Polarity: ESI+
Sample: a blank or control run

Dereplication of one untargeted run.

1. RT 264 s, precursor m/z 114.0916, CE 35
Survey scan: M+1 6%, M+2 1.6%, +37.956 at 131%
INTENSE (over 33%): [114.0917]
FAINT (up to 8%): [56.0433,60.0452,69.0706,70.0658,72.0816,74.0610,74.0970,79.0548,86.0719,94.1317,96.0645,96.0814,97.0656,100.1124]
The ion is C6H12NO+. Estimated probability 0.99.

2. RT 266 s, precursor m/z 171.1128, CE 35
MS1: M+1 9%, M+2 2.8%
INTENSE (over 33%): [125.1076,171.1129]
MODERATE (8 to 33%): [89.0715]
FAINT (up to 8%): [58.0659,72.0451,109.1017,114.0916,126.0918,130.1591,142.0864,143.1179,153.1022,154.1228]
Fragment formulas: 125.1076 C7H13N2+, 89.0715 C3H9N2O+, 72.0451 C3H6NO+. The ion is C8H15N2O2+. Estimated probability 0.99.

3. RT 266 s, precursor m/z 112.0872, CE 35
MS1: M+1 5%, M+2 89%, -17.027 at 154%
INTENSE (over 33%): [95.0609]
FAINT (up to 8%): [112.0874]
The ion is C5H10N3+. This ion alone may not settle the call. Estimated probability 0.98.

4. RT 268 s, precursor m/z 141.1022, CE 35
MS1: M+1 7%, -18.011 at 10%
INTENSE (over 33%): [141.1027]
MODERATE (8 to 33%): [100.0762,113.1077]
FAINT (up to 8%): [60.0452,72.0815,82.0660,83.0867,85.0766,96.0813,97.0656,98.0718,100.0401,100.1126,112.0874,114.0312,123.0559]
Peaks explained: 113.1077 C6H13N2+, 100.0762 C5H10NO+. The ion is C7H13N2O+. Estimated probability 0.99.

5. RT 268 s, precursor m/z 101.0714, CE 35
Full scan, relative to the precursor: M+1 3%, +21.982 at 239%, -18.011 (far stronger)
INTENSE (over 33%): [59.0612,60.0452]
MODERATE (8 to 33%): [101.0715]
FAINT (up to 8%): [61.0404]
The ion is C4H9N2O+. Estimated probability 1.00.

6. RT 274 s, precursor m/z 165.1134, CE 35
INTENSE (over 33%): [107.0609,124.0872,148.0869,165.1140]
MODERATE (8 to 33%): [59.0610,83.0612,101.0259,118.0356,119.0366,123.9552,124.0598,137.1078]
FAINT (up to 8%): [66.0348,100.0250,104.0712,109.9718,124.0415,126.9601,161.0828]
The ion is C8H13N4+. Estimated probability 1.00.

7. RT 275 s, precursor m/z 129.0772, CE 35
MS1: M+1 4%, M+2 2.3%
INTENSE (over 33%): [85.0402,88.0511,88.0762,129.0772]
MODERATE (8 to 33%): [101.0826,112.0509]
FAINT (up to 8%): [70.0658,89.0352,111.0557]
Fragment formulas: 112.0509 C4H6N3O+, 85.0402 C3H5N2O+. The ion is C4H9N4O+. Estimated probability 0.96.

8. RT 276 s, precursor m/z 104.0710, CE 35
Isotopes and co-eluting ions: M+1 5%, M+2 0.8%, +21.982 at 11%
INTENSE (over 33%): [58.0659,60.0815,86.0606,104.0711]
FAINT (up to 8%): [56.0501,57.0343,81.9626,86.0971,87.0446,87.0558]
The ion is C4H10NO2+. Estimated probability 1.00.

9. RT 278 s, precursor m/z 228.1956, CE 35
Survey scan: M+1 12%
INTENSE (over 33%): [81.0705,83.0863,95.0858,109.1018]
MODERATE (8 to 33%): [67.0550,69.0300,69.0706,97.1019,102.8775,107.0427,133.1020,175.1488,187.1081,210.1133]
The ion is C13H26NO2+. Estimated probability 1.00.

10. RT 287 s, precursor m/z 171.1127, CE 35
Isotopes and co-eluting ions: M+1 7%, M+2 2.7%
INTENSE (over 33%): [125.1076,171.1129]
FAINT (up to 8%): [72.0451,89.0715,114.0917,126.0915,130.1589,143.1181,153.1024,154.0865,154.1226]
The ion is C8H15N2O2+. Estimated probability 0.99.

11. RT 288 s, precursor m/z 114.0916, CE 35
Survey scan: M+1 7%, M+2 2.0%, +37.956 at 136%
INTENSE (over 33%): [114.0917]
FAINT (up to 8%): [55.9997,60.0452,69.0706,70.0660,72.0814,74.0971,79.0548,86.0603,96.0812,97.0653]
The ion is C6H12NO+. This ion alone may not settle the call. Estimated probability 0.90.

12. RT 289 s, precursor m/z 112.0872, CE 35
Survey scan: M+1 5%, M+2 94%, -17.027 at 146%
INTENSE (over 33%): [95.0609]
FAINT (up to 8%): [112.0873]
The ion is C5H10N3+. This ion alone may not settle the call. Estimated probability 0.94.

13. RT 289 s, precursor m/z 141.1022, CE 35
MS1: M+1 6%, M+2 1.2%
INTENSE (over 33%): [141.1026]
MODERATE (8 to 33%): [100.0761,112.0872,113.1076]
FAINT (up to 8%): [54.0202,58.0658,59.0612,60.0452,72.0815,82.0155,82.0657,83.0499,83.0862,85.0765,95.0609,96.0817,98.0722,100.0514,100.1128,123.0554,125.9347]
Peaks explained: 113.1076 C6H13N2+, 100.0761 C5H10NO+, 72.0815 C4H10N+. The ion is C7H13N2O+. Estimated probability 0.99.

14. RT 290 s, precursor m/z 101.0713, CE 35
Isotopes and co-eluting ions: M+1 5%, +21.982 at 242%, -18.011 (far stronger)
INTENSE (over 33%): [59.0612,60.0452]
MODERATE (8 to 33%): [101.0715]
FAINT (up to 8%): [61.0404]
The ion is C4H9N2O+. Estimated probability 1.00.

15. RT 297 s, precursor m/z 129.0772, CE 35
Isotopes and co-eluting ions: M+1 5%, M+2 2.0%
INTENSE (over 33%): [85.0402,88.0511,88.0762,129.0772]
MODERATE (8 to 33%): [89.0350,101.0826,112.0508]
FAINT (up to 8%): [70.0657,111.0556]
The ion is C4H9N4O+. Estimated probability 0.96.

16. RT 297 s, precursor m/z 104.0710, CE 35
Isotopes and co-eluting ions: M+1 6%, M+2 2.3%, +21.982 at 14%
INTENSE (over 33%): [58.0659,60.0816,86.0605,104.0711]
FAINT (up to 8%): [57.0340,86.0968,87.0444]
The ion is C4H10NO2+. Estimated probability 1.00.

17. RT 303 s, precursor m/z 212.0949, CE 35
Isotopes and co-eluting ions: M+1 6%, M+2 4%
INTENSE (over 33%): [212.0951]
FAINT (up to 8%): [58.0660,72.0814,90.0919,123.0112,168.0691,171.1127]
The ion is C7H18NO4S+. Estimated probability 1.00.
Possible structures for C7H17NO4S [M+H]+ (probability): 0.30 C[N+](C)(CCO)CCCS(=O)(=O)[O-]; 0.70 none of these

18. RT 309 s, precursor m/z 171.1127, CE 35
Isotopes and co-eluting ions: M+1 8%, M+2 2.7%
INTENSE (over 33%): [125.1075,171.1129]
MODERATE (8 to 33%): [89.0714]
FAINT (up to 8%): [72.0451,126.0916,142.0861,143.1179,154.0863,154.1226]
The ion is C8H15N2O2+. Estimated probability 0.99.

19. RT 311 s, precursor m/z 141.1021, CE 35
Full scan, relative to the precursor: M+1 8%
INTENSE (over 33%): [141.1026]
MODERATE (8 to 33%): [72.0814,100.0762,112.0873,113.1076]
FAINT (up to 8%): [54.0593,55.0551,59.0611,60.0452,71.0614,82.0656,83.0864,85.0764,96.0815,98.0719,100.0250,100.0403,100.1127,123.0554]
The ion is C7H13N2O+. Estimated probability 0.99.

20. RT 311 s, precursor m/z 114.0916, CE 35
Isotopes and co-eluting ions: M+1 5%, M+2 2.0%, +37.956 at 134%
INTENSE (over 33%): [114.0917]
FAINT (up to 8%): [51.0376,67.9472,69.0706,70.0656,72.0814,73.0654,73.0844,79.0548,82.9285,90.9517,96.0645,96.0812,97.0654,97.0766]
Fragment formulas: 96.0812 C6H10N+, 79.0548 C6H7+, 72.0814 C4H10N+. The ion is C6H12NO+. Estimated probability 1.00.

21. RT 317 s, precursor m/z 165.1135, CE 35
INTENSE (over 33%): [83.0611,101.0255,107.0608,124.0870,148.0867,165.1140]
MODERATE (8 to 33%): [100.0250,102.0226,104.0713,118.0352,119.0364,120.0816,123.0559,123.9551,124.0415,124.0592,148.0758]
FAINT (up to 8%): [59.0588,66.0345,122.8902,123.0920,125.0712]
The ion is C8H13N4+. Estimated probability 1.00.

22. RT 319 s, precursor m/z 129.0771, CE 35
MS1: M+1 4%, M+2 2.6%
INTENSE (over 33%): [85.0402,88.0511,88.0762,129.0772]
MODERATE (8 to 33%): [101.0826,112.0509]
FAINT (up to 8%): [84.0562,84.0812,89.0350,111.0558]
Assigned ions: 112.0509 C4H6N3O+, 85.0402 C3H5N2O+. The ion is C4H9N4O+. Estimated probability 0.96.

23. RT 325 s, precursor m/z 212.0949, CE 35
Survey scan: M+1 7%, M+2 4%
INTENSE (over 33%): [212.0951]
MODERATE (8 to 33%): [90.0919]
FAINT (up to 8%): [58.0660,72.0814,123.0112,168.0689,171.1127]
Main product ions: 168.0689 C5H14NO3S+, 123.0112 C3H7O3S+, 90.0919 C4H12NO+, 72.0814 C4H10N+, 58.0660 C3H8N+. The ion is C7H18NO4S+. Class: Organic sulfonic acids and derivatives. Estimated probability 1.00.
Possible structures for C7H17NO4S [M+H]+ (probability): 0.30 C[N+](C)(CCO)CCCS(=O)(=O)[O-]; 0.70 none of these

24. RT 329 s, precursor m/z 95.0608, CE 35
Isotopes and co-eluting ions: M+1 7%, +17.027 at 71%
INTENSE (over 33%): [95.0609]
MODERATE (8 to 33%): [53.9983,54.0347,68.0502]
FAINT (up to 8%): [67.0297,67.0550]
The ion is C5H7N2+. Estimated probability 0.93.

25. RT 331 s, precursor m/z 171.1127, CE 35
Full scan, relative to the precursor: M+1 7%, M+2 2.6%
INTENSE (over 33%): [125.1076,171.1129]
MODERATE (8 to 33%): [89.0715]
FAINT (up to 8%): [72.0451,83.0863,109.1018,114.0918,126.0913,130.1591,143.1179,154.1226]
The ion is C8H15N2O2+. Estimated probability 0.99.
